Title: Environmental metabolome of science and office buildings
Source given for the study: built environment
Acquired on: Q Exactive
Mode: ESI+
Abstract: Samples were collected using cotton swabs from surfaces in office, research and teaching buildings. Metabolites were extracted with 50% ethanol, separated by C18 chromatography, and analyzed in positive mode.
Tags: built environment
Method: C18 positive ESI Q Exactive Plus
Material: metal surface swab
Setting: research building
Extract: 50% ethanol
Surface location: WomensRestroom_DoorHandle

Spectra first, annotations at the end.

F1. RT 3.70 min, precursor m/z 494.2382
85.0283	8	C4H5O2+
99.0804	14	C6H11O+
199.0752	5	C13H11O2+
211.0752	10	C14H11O2+
213.0909	4	C14H13O2+
223.0752	15	C15H11O2+
225.0908	4	C15H13O2+
237.0908	21	C16H13O2+
251.1064	11	C17H15O2+
261.1271	9	C19H17O+
279.1377	82
280.1411	10
297.1482	100	C19H21O3+ loss of C6H15NO6
298.1516	13
F2. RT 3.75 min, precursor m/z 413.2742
69.0699	7	C5H9+
73.0647	6	C4H9O+
87.0440	7	C4H7O2+
87.0804	23	C5H11O+
89.0596	100	C4H9O2+
103.0389	5	C4H7O3+
117.0909	5	C6H13O2+
131.1066	24	C7H15O2+
133.0858	39
175.1327	7	C9H19O3+
177.1120	10
201.1120	8	C10H17O4+
F3. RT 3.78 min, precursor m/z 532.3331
73.0284	25	C3H5O2+
87.0440	10	C4H7O2+
89.0596	35	C4H9O2+
101.0597	100	C5H9O2+
133.0859	22
177.1121	7
F4. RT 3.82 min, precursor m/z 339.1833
59.0494	5	C3H7O+
71.0492	6	C4H7O+
73.0284	8	C3H5O2+
75.0260	25	C3H7S+
77.0053	6	C2H5OS+
87.0441	15	C4H7O2+
89.0597	71	C4H9O2+
93.0366	84	C3H9OS+
95.0159	43	C2H7O2S+
95.0491	4	C6H7O+
99.0440	5	C5H7O2+
101.0598	9	C5H9O2+
107.0492	4	C7H7O+
116.0526	17
118.0318	8
119.0523	100	C5H11OS+
121.0315	8	C4H9O2S+
125.0962	5	C8H13O+
133.0858	23
147.0471	45	C6H11O2S+ loss of C9H20O4
163.0783	68	C7H15O2S+ loss of C8H16O4
165.0576	12	C6H13O3S+ loss of C9H18O3
207.1045	22	C9H19O3S+ loss of C6H12O3
251.1303	9	C11H23O4S+ loss of C4H8O2
279.1353	5
321.1694	6
F5. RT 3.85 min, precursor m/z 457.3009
69.0699	7
73.0647	5
87.0440	8	C4H7O2+
87.0804	22	C5H11O+
89.0596	100	C4H9O2+
103.0390	4
117.0909	5	C6H13O2+
131.1066	24	C7H15O2+
133.0858	42
173.0784	13
175.1327	7	C9H19O3+
177.1120	11
201.1120	26
202.1154	4
245.1381	4
395.2129	5
F6. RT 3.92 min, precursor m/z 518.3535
69.0699	6
73.0648	6	C4H9O+
87.0440	7	C4H7O2+
87.0804	24	C5H11O+
89.0596	100	C4H9O2+
117.0909	6	C6H13O2+
131.1066	34	C7H15O2+
133.0858	50
175.1328	16	C9H19O3+
177.1120	19
501.3268	15	C23H49O11+ loss of NH3
518.3533	6	C23H52NO11+ precursor
F7. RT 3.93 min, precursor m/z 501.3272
69.0699	7	C5H9+
73.0648	6	C4H9O+
87.0441	9	C4H7O2+
87.0804	23	C5H11O+
89.0597	100	C4H9O2+
103.0389	4	C4H7O3+
117.0909	5	C6H13O2+
131.1067	24	C7H15O2+
133.0859	42
175.1329	7	C9H19O3+
177.1121	12
201.1121	23	C10H17O4+
217.1047	7
F8. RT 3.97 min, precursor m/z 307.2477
55.0545	12	C4H7+
73.0648	100	C4H9O+
87.0441	4	C4H7O2+
145.1222	5	C8H17O2+ loss of C8H18O3
181.0496	6
F9. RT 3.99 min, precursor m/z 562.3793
69.0699	7	C5H9+
73.0648	6	C4H9O+
87.0440	8	C4H7O2+
87.0804	24	C5H11O+
89.0596	100	C4H9O2+
117.0909	7	C6H13O2+
131.1066	31	C7H15O2+
133.0858	45
175.1327	14	C9H19O3+
177.1120	16
545.3530	9	C25H53O12+ loss of NH3
562.3791	6	C25H56NO12+ precursor
F10. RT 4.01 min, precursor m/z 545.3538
69.0699	6	C5H9+
73.0648	5	C4H9O+
87.0440	11	C4H7O2+
87.0804	20	C5H11O+
89.0596	100	C4H9O2+
103.0390	5	C4H7O3+
117.0909	6	C6H13O2+
131.1066	23	C7H15O2+
133.0858	41
175.1326	7	C9H19O3+
177.1121	11
201.1119	11	C10H17O4+
261.1308	5
F11. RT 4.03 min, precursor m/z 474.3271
59.0494	11	C3H7O+
73.0284	8	C3H5O2+
87.0440	20	C4H7O2+
87.0804	19	C5H11O+
89.0596	100	C4H9O2+
103.0390	5	C4H7O3+
131.0702	6	C6H11O3+
133.0858	63
175.0966	5	C8H15O4+
177.1120	25
371.2273	12	C16H35O9+ loss of C5H13NO
F12. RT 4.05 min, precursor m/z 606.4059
69.0699	6
73.0648	6	C4H9O+
87.0440	10	C4H7O2+
87.0804	22
89.0596	100	C4H9O2+
117.0909	7	C6H13O2+
131.1066	30	C7H15O2+
133.0858	45
175.1327	13	C9H19O3+
177.1120	16
589.3788	6	C27H57O13+ loss of NH3
606.4061	5	C27H60NO13+ precursor

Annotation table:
F1 (494.2382): Likely formula C25H32O9 ([M+NH4]+, ion C25H36NO9+).
F2 (413.2742): Likely formula C19H40O9 ([M+H]+, ion C19H41O9+). Class: Organooxygen compounds.
Ranked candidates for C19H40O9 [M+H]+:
  CCCOCCOCCOCCOCCOCCOCCOCCOCCO (0.11)
  CC(C)OCCOCCOCCOCCOCCOCCOCCOCCO (0.04)
  not listed (0.85)
F3 (532.3331): Likely formula C23H46O12 ([M+NH4]+, ion C23H50NO12+).
Ranked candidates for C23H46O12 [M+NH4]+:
  COC(=O)CCCOCCOCCOCCOCCOCCOCCOCCOCCOCCO (in silico) (0.04)
  CCOC(=O)CCOCCOCCOCCOCCOCCOCCOCCOCCOCCO (0.04)
  OCCOCCOCCOCCOCCOCCOCCOCCOCCOCCOCC1CO1 (0.03)
  not listed (0.89)
F4 (339.1833): Ion formula probably C15H31O6S+.
Ranked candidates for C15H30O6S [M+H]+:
  CC(C)(C)CCS(=O)(=O)CC1COCCOCCOCCO1 (0.10)
  not listed (0.90)
F5 (457.3009): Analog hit: undecaethylene glycol | OCCOCCOCCOCCOCCOCCOCCOCCOCCOCCOCCO | [M+H]+ | delta -46.0055 | -CH2O2. Likely C21H44O10, observed as [M+H]+. The formula is firmer than the structure.
F6 (518.3535): Level 3: related to the [M+NH4]+ ion of dodecaethylene glycol, OCCOCCOCCOCCOCCOCCOCCOCCOCCOCCOCCOCCO, with -CH2O2 (-46.0055 Da). Likely C23H48O11, observed as [M+NH4]+. The link is tentative.
F7 (501.3272): The ion is C23H49O11+. Another ion of the same compound would help confirm this. (p = 0.96)
F8 (307.2477): The ion is C16H35O5+.
Ranked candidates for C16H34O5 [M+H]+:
  4-[4-[4-(4-hydroxybutoxy)butoxy]butoxy]butan-1-ol, OCCCCOCCCCOCCCCOCCCCO (0.12)
  not listed (0.88)
F9 (562.3793): Likely formula C25H52O12 ([M+NH4]+, ion C25H56NO12+). Class: Organooxygen compounds. (p = 0.99).
Ranked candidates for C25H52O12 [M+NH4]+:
  CCCOCCOCCOCCOCCOCCOCCOCCOCCOCCOCCOCCO (0.43)
  CC(C)OCCOCCOCCOCCOCCOCCOCCOCCOCCOCCOCCO (0.24)
  not listed (0.33)
F10 (545.3538): The ion is C25H53O12+. Class: Organooxygen compounds. (p = 0.99)
F11 (474.3271): Likely formula C21H44O10 ([M+NH4]+, ion C21H48NO10+). Class: Organooxygen compounds. (p = 0.90).
Ranked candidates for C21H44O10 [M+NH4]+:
  CCCOCCOCCOCCOCCOCCOCCOCCOCCOCCO (0.10)
  CC(O)COC(C)COC(C)COCCOCCOCCOCCOCCOCCO (in silico) (0.08)
  CC(CO)OCC(C)OCC(C)OCCOCCOCCOCCOCCOCCO (in silico) (0.07)
  CC(C)OCCOCCOCCOCCOCCOCCOCCOCCOCCO (0.03)
  not listed (0.72)
F12 (606.4059): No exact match. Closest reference: dodecaethylene glycol, OCCOCCOCCOCCOCCOCCOCCOCCOCCOCCOCCOCCO ([M+NH4]+ 564.3590), shifted by +42.0470 (+C3H6). Formula C27H56O13, [M+NH4]+. Treat the relationship as a lead only.
